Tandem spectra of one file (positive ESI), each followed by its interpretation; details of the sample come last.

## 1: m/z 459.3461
[95.086:28] "C7H11+"
[107.085:18] "C8H11+"
[121.101:22] "C9H13+"
[145.101:25] "C11H13+"
[147.117:15] "C11H15+"
[149.132:25] "C11H17+"
[159.117:16] "C12H15+"
[173.133:24] "C13H17+"
[175.148:30] "C13H19+"
[177.164:100] "C13H21+"
[187.148:34] "C14H19+"
[189.164:22] "C14H21+"
[201.164:39] "C15H21+"
[203.180:22] "C15H23+"
[233.153:17] "C15H21O2+"
[247.168:29] "C16H23O2+"
[423.326:24] "C29H43O2+ (loss of 2 H2O)"
[441.337:17] "C29H45O3+ (loss of H2O)"
Assignment: Ion C29H47O4+, likely [M+H]+ of C29H46O4; structure open. Likely class: Prenol lipids. (p = 0.96). Elutes at 388 s.

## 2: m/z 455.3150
[55.055:22] "C4H7+"
[83.049:27] "C5H7O+"
[95.086:10] "C7H11+"
[107.085:11] "C8H11+"
[119.085:20] "C9H11+"
[121.101:10] "C9H13+"
[145.101:14] "C11H13+"
[149.096:100] "C10H13O+"
[159.117:11] "C12H15+"
[161.133:13] "C12H17+"
[185.132:27] "C14H17+"
[187.148:23] "C14H19+"
[199.148:13] "C15H19+"
[205.159:13] "C14H21O+"
[231.137:10] "C15H19O2+"
[233.154:10] "C15H21O2+"
[409.308:23] "C28H41O2+ (loss of CH2O2)"
[437.304:17] "C29H41O3+ (loss of H2O)"
Assignment: Ion C29H43O4+, likely [M+H]+ of C29H42O4; structure open. (p = 0.83). Elutes at 388 s.

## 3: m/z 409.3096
[55.055:22] "C4H7+"
[81.070:6] "C6H9+"
[83.049:35] "C5H7O+"
[93.070:11] "C7H9+"
[95.085:22] "C7H11+"
[105.070:11] "C8H9+"
[107.085:18] "C8H11+"
[109.101:21] "C8H13+"
[119.086:19] "C9H11+"
[121.101:15] "C9H13+"
[145.101:12] "C11H13+"
[149.096:100] "C10H13O+"
[159.117:11] "C12H15+"
[187.148:6] "C14H19+"
[199.149:7] "C15H19+"
[217.158:13] "C15H21O+"
[325.253:13] "C23H33O+ (loss of C5H8O)"
[409.305:9]
Assignment: Best ion formula, uncertain: C28H41O2+. (p = 0.75). Elutes at 389 s.

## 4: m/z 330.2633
[67.055:5] "C5H7+"
[69.070:9] "C5H9+"
[76.039:100] "C2H6NO2+"
[81.070:9] "C6H9+"
[83.086:11] "C6H11+"
[93.070:5] "C7H9+"
[95.085:7] "C7H11+"
[97.101:12] "C7H13+"
[107.085:8] "C8H11+"
[121.101:14] "C9H13+"
[135.117:11] "C10H15+"
[149.132:4] "C11H17+"
[219.211:7] "C16H27+"
[237.221:6] "C16H29O+ (loss of C2H7NO3)"
[312.252:11]
Assignment: Putatively 3-hydroxyhexadecanoyl glycine (C18H35NO4, [M+H]+): C(CCCCCCCCCCC)CC(O)CC(=O)NCC(=O)O Chain isomers are possible. Belongs to Organic acids and derivatives / Carboxylic acids and derivatives. Elutes at 390 s.

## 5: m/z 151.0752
[67.055:10] "C5H7+ (loss of C4H4O2)"
[69.034:2] "C4H5O+ (loss of C5H6O)"
[81.070:3] "C6H9+ (loss of C3H2O2)"
[93.070:4] "C7H9+ (loss of C2H2O2)"
[95.085:24] "C7H11+ (loss of C2O2)"
[105.070:5] "C8H9+ (loss of CH2O2)"
[108.057:2]
[123.080:35] "C8H11O+ (loss of CO)"
[151.075:100] "C9H11O2+ (precursor)"
Assignment: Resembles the [M+H]+ spectrum of 4-Methylcatechol (Cc1ccc(O)c(O)c1, m/z 125.0597); the precursor differs by +C2H2. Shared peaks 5, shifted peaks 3. Ion C9H11O2+, neutral C9H10O2. Suggests C2H2 more (two carbons and a double bond). The link is tentative. Elutes at 390 s.

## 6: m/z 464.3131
[69.883:5]
[70.094:6]
[83.086:6] "C6H11+"
[84.081:7] "C5H10N+"
[93.043:6]
[95.085:12] "C7H11+"
[96.908:6]
[187.017:7]
[222.814:7]
[292.299:100] "C20H38N+"
[310.310:64] "C20H40NO+"
[446.302:28] "C23H45NO5P+ (loss of H2O)"
[457.952:8]
[464.312:9] "C23H47NO6P+ (precursor)"
Assignment: [M+H]+ of LPE O-18:2, C23H46NO6P. (p = 0.92). Elutes at 391 s.

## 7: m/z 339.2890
[55.055:32] "C4H7+"
[57.034:24] "C3H5O+"
[57.070:25] "C4H9+"
[67.055:34] "C5H7+"
[69.070:51] "C5H9+"
[71.086:12] "C5H11+"
[81.070:46] "C6H9+"
[83.086:48] "C6H11+"
[93.070:18] "C7H9+"
[95.086:51] "C7H11+"
[97.101:35] "C7H13+"
[107.086:19] "C8H11+"
[109.101:28] "C8H13+"
[121.101:30] "C9H13+"
[123.117:12] "C9H15+"
[135.117:22] "C10H15+"
[149.133:15] "C11H17+"
[339.290:100] "C21H39O3+ (precursor)"
Assignment: Ion C21H39O3+, likely [M+H-H2O]+ of C21H40O4; structure open. Likely class: Glycerolipids. (p = 0.98). Elutes at 392 s.

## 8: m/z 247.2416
[67.055:40] "C5H7+"
[69.070:11] "C5H9+"
[79.054:14] "C6H7+"
[81.070:49] "C6H9+"
[83.086:4] "C6H11+"
[91.910:4]
[93.070:16] "C7H9+"
[95.086:55] "C7H11+"
[98.984:4]
[107.086:19] "C8H11+"
[109.101:25] "C8H13+"
[121.101:60] "C9H13+"
[123.117:14] "C9H15+"
[124.087:30]
[135.117:55] "C10H15+"
[149.132:13] "C11H17+ (loss of C7H14)"
[165.164:4] "C12H21+ (loss of C6H10)"
[247.242:100] "C18H31+ (precursor)"
Assignment: Composition C18H31+; not identified further. (p = 1.00). Elutes at 393 s.

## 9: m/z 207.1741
[67.055:8] "C5H7+"
[81.070:22] "C6H9+"
[91.054:7] "C7H7+"
[93.070:16] "C7H9+"
[95.085:34] "C7H11+"
[105.070:7] "C8H9+"
[107.085:18] "C8H11+"
[109.101:24] "C8H13+ (loss of C6H10O)"
[115.964:8]
[119.085:9] "C9H11+ (loss of C5H12O)"
[121.100:13] "C9H13+ (loss of C5H10O)"
[133.101:21] "C10H13+ (loss of C4H10O)"
[147.117:22] "C11H15+ (loss of C3H8O)"
[149.132:7] "C11H17+ (loss of C3H6O)"
[161.132:8] "C12H17+ (loss of C2H6O)"
[163.148:9] "C12H19+ (loss of C2H4O)"
[189.164:51] "C14H21+ (loss of H2O)"
[207.174:100] "C14H23O+ (precursor)"
Assignment: Composition C14H23O+; not identified further. (p = 1.00). Elutes at 394 s.

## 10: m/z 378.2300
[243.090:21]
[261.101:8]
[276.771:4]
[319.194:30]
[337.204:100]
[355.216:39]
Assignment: Not annotated. Elutes at 395 s.

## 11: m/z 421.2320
[95.086:3] "C7H11+"
[105.070:3] "C8H9+"
[119.085:3] "C9H11+"
[119.903:2]
[146.982:42] "C2H5NaO4P+"
[165.091:4] "C10H13O2+"
[203.044:6] "C6H13NaO4P+"
[204.859:3]
[221.055:15] "C6H15NaO5P+"
[321.144:30] "C12H27NaO6P+"
[421.233:100] "C18H39NaO7P+ (precursor)"
Assignment: Ion C18H39NaO7P+, likely [M+Na]+ of C18H39O7P; structure open. Likely class: Organic phosphoric acids and derivatives. (p = 0.99). Elutes at 395 s.
Chance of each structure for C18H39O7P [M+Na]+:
Tri(butoxyethyl)phosphate, CCCCOCCOP(=O)(OCCOCCCC)OCCOCCCC, p=0.17
something else, p=0.83

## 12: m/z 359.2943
[67.055:18] "C5H7+"
[81.070:44] "C6H9+"
[83.086:8] "C6H11+"
[93.070:34] "C7H9+"
[95.086:66] "C7H11+"
[107.085:45] "C8H11+"
[109.101:52] "C8H13+"
[121.101:100] "C9H13+"
[133.101:18] "C10H13+"
[135.117:71] "C10H15+"
[147.117:19] "C11H15+"
[149.133:42] "C11H17+"
[161.133:8] "C12H17+"
[163.148:21] "C12H19+"
[177.127:8] "C12H17O+"
[195.137:16] "C12H19O2+"
[235.169:13] "C15H23O2+"
[359.295:76] "C24H39O2+ (precursor)"
Assignment: C24H40O3, seen as [M+H-H2O]+. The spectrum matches Lithocholic acid, CC(CCC(=O)O)C1CCC2C3CCC4CC(O)CCC4(C)C3CCC12C (MSI level 2). Belongs to Lipids and lipid-like molecules / Steroids and steroid derivatives. Elutes at 395 s.

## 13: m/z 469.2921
[57.034:5] "C3H5O+"
[57.070:5] "C4H9+"
[69.070:8] "C5H9+"
[71.086:4] "C5H11+"
[83.085:7] "C6H11+"
[97.101:8] "C7H13+"
[98.984:49] "H4O4P+"
[155.010:100] "C3H8O5P+"
[173.021:13] "C3H10O6P+"
[229.047:10] "C6H14O7P+"
Assignment: [M+H]+ of LPG O-16:1, C22H45O8P. (p = 0.93). Elutes at 397 s.

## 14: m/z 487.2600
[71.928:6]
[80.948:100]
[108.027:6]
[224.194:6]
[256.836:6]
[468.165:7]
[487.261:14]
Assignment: Unknown. Elutes at 405 s.

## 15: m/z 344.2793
[69.070:10] "C5H9+"
[76.039:100] "C2H6NO2+"
[81.070:12] "C6H9+"
[83.086:11] "C6H11+"
[95.085:11] "C7H11+"
[97.101:13] "C7H13+"
[121.101:10] "C9H13+"
[135.117:9] "C10H15+"
[326.268:18] "C19H36NO3+ (loss of H2O)"
Assignment: Composition C19H38NO4+; not identified further. Likely class: Carboxylic acids and derivatives. (p = 1.00). Elutes at 407 s.

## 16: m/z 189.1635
[55.055:2] "C4H7+"
[57.070:2] "C4H9+"
[81.070:12] "C6H9+"
[91.054:2] "C7H7+ (loss of C7H14)"
[93.070:2] "C7H9+ (loss of C7H12)"
[95.085:14] "C7H11+ (loss of C7H10)"
[105.070:16] "C8H9+ (loss of C6H12)"
[107.085:7] "C8H11+ (loss of C6H10)"
[109.101:3] "C8H13+ (loss of C6H8)"
[119.085:24] "C9H11+ (loss of C5H10)"
[121.101:3] "C9H13+ (loss of C5H8)"
[133.101:44] "C10H13+ (loss of C4H8)"
[145.101:3] "C11H13+ (loss of C3H8)"
[147.117:28] "C11H15+ (loss of C3H6)"
[148.087:4]
[149.023:4]
[161.132:14] "C12H17+ (loss of C2H4)"
[189.164:100] "C14H21+ (precursor)"
Assignment: Composition C14H21+; not identified further. (p = 1.00). Elutes at 412 s.

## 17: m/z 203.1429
[81.070:34] "C6H9+"
[93.070:15] "C7H9+"
[95.085:64] "C7H11+"
[105.070:66] "C8H9+ (loss of C6H10O)"
[107.085:47] "C8H11+ (loss of C6H8O)"
[109.101:38] "C8H13+ (loss of C6H6O)"
[119.085:65] "C9H11+ (loss of C5H8O)"
[133.101:75] "C10H13+ (loss of C4H6O)"
[143.086:35] "C11H11+ (loss of C3H8O)"
[145.101:28] "C11H13+ (loss of C3H6O)"
[147.117:56] "C11H15+ (loss of C3H4O)"
[157.101:33] "C12H13+ (loss of C2H6O)"
[159.116:31] "C12H15+ (loss of C2H4O)"
[161.096:13] "C11H13O+ (loss of C3H6)"
[161.133:24] "C12H17+ (loss of C2H2O)"
[175.148:56] "C13H19+ (loss of CO)"
[185.133:66] "C14H17+ (loss of H2O)"
[203.143:100] "C14H19O+ (precursor)"
Assignment: Composition C14H19O+; not identified further. (p = 1.00). Elutes at 412 s.

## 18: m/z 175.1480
[69.070:2] "C5H9+"
[81.070:9] "C6H9+ (loss of C7H10)"
[91.054:5] "C7H7+ (loss of C6H12)"
[92.900:4]
[93.070:2] "C7H9+ (loss of C6H10)"
[95.085:11] "C7H11+ (loss of C6H8)"
[105.070:25] "C8H9+ (loss of C5H10)"
[107.085:3] "C8H11+ (loss of C5H8)"
[119.085:51] "C9H11+ (loss of C4H8)"
[133.101:35] "C10H13+ (loss of C3H6)"
[133.929:3]
[147.080:2]
[147.117:29] "C11H15+ (loss of C2H4)"
[151.938:23]
[175.148:100] "C13H19+ (precursor)"
Assignment: Composition C13H19+; not identified further. (p = 1.00). Elutes at 412 s.

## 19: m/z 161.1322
[61.919:5]
[76.925:5]
[86.123:4]
[91.054:7] "C7H7+ (loss of C5H10)"
[105.070:35] "C8H9+ (loss of C4H8)"
[111.968:6]
[119.085:52] "C9H11+ (loss of C3H6)"
[119.957:8]
[133.101:29] "C10H13+ (loss of C2H4)"
[161.132:100] "C12H17+ (precursor)"
Assignment: Composition C12H17+; not identified further. (p = 1.00). Elutes at 414 s.
Chance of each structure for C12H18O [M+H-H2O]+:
CC1(C)C2CC=C(C3(O)CC3)C1C2, p=0.13
2-ethenyl-6-ethylidenebicyclo[2.2.2]octan-2-ol, C=CC1(O)CC2CCC1C(=CC)C2, p=0.08
something else, p=0.79

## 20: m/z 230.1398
[109.950:3]
[124.087:12] "C6H10N3+"
[148.087:13] "C8H10N3+ (loss of C4H6N2)"
[164.925:3]
[173.132:5]
[189.114:4] "C10H13N4+ (loss of C2H3N)"
[230.140:100] "C12H16N5+ (precursor)"
Assignment: Composition C12H16N5+; not identified further. (p = 1.00). Elutes at 414 s.

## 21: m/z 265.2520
[55.055:24] "C4H7+"
[57.070:23] "C4H9+"
[67.054:22] "C5H7+"
[69.070:62] "C5H9+"
[81.070:47] "C6H9+"
[83.086:50] "C6H11+"
[93.070:16] "C7H9+"
[95.085:56] "C7H11+"
[97.101:47] "C7H13+"
[107.085:17] "C8H11+"
[109.101:36] "C8H13+"
[111.117:18] "C8H15+"
[121.101:31] "C9H13+"
[123.117:15] "C9H15+"
[135.117:34] "C10H15+"
[149.132:19] "C11H17+"
[247.242:35] "C18H31+ (loss of H2O)"
[265.252:100] "C18H33O+ (precursor)"
Assignment: Lipid FA 18:1 (C18H34O2, [M+H-H2O]+), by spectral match. The chain is known only by its carbons and double bonds. Belongs to fatty acid. Elutes at 416 s.

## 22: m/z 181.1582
[55.055:51] "C4H7+"
[67.054:19] "C5H7+"
[69.070:52] "C5H9+"
[71.049:14] "C4H7O+"
[81.070:45] "C6H9+"
[83.049:21] "C5H7O+ (loss of C7H14)"
[83.086:58] "C6H11+ (loss of C6H10O)"
[93.070:25] "C7H9+ (loss of C5H12O)"
[95.085:31] "C7H11+ (loss of C5H10O)"
[97.065:27] "C6H9O+ (loss of C6H12)"
[97.101:33] "C7H13+ (loss of C5H8O)"
[107.085:40] "C8H11+ (loss of C4H10O)"
[109.101:17] "C8H13+ (loss of C4H8O)"
[111.080:21] "C7H11O+ (loss of C5H10)"
[116.972:31]
[121.101:30] "C9H13+ (loss of C3H8O)"
[163.148:83] "C12H19+ (loss of H2O)"
[181.158:100] "C12H21O+ (precursor)"
Assignment: Composition C12H21O+; not identified further. (p = 1.00). Elutes at 418 s.

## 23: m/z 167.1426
[55.055:29] "C4H7+"
[67.054:16] "C5H7+"
[69.070:53] "C5H9+ (loss of C6H10O)"
[81.070:24] "C6H9+ (loss of C5H10O)"
[83.049:14] "C5H7O+ (loss of C6H12)"
[83.086:44] "C6H11+ (loss of C5H8O)"
[84.960:12]
[93.070:31] "C7H9+ (loss of C4H10O)"
[95.085:23] "C7H11+ (loss of C4H8O)"
[97.065:29] "C6H9O+ (loss of C5H10)"
[97.101:10] "C7H13+ (loss of C4H6O)"
[107.085:29] "C8H11+ (loss of C3H8O)"
[109.101:22] "C8H13+ (loss of C3H6O)"
[111.080:19] "C7H11O+ (loss of C4H8)"
[121.101:17] "C9H13+ (loss of C2H6O)"
[123.117:10] "C9H15+ (loss of C2H4O)"
[149.132:73] "C11H17+ (loss of H2O)"
[167.143:100] "C11H19O+ (precursor)"
Assignment: Level 3: related to the [M+H-2H2O]+ ion of 12-Hydroxy lauric acid, O=C(O)CCCCCCCCCCCO, with -CH2 (-14.0157 Da). (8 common, 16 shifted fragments) That gives C11H19O+. Elutes at 418 s.

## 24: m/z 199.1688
[55.055:67] "C4H7+"
[57.070:32] "C4H9+"
[69.070:95] "C5H9+"
[71.086:19] "C5H11+"
[74.097:44]
[81.070:38] "C6H9+"
[83.086:100] "C6H11+"
[93.070:21] "C7H9+"
[95.085:30] "C7H11+"
[97.065:19] "C6H9O+"
[97.101:66] "C7H13+"
[100.076:18]
[107.085:45] "C8H11+ (loss of C4H12O2)"
[111.080:18] "C7H11O+ (loss of C5H12O)"
[121.101:24] "C9H13+ (loss of C3H10O2)"
[125.096:20] "C8H13O+ (loss of C4H10O)"
[163.148:68] "C12H19+ (loss of 2 H2O)"
[181.158:20] "C12H21O+ (loss of H2O)"
Assignment: Composition C12H23O2+; not identified further. (p = 1.00). Elutes at 418 s.
Chance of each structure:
5-Dodecanolide, CCCCCCCC1CCCC(=O)O1 as [M+H]+, p=0.30
3-hydroxylauric acid, CCCCCCCCCC(O)CC(=O)O as [M+H-H2O]+, p=0.03
something else, p=0.67

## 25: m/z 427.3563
[81.070:47] "C6H9+"
[95.085:100] "C7H11+"
[107.085:46] "C8H11+"
[109.101:73] "C8H13+"
[121.101:55] "C9H13+"
[123.117:39] "C9H15+"
[133.101:35] "C10H13+"
[135.116:41] "C10H15+"
[147.117:34] "C11H15+"
[149.133:32] "C11H17+"
[151.075:54]
[161.132:33] "C12H17+"
[175.148:35] "C13H19+"
[189.164:39] "C14H21+"
[201.163:34] "C15H21+"
[203.179:40] "C15H23+"
[409.347:32] "C29H45O+ (loss of H2O)"
[427.357:79] "C29H47O2+ (precursor)"
Assignment: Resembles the [M+H-H2O]+ spectrum of 24(S)-hydroxycholesterol (CC(C)C(O)CCC(C)C1CCC2C3CC=C4CC(O)CCC4(C)C3CCC12C, m/z 385.3465); the precursor differs by +C2H2O. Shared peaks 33, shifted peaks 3. Ion formula C29H47O2+. The link is tentative. Elutes at 419 s.

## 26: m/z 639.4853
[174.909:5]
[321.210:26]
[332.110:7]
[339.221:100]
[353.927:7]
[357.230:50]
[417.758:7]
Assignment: Unknown. Elutes at 419 s.

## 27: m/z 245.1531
[93.070:4] "C7H9+"
[119.086:10] "C9H11+"
[143.085:10] "C11H11+"
[157.101:22] "C12H13+ (loss of C4H8O2)"
[159.117:10] "C12H15+ (loss of C4H6O2)"
[171.117:13] "C13H15+ (loss of C3H6O2)"
[199.148:100] "C15H19+ (loss of CH2O2)"
[217.158:18] "C15H21O+ (loss of CO)"
[245.153:91] "C16H21O2+ (precursor)"
Assignment: Composition C16H21O2+; not identified further. (p = 0.99). Elutes at 422 s.

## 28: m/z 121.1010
[62.929:5]
[70.942:8]
[79.054:41] "C6H7+ (loss of C3H6)"
[91.054:19] "C7H7+ (loss of C2H6)"
[93.070:100] "C7H9+ (loss of C2H4)"
[105.070:29] "C8H9+ (loss of CH4)"
[121.101:77] "C9H13+ (precursor)"
Assignment: Composition C9H13+; not identified further. (p = 1.00). Elutes at 422 s.

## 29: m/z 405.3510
[81.070:12] "C6H9+"
[95.085:23] "C7H11+"
[109.101:25] "C8H13+"
[119.085:14] "C9H11+"
[121.101:14] "C9H13+"
[123.117:14] "C9H15+"
[133.101:17] "C10H13+"
[135.117:13] "C10H15+"
[159.117:14] "C12H15+"
[173.132:13] "C13H17+"
[187.148:15] "C14H19+"
[189.164:11] "C14H21+"
[199.148:12] "C15H19+"
[201.164:35] "C15H21+"
[213.163:12] "C16H21+"
[215.179:12] "C16H23+"
[227.180:15] "C17H23+"
[405.351:100] "C30H45+ (precursor)"
Assignment: Composition C30H45+; not identified further. (p = 0.98). Elutes at 424 s.

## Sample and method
Sample origin: Mus musculus
MS platform: Q Exactive
Study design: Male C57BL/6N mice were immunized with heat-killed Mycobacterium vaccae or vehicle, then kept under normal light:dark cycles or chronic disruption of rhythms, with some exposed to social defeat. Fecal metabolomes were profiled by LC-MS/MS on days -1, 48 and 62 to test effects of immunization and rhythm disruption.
Time: day 48
Method: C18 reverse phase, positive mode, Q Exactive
Material: feces
Strain: C57BL/6N
Setting: normal light:dark cycle
Treatment: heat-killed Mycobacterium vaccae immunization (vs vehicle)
Latitude and longitude as deposited: 40.10 N, 107.25 W
Social defeat: SHC
Study: ONR Primary - Stool
Keywords: GNPS, stool, sleep, metabolomics
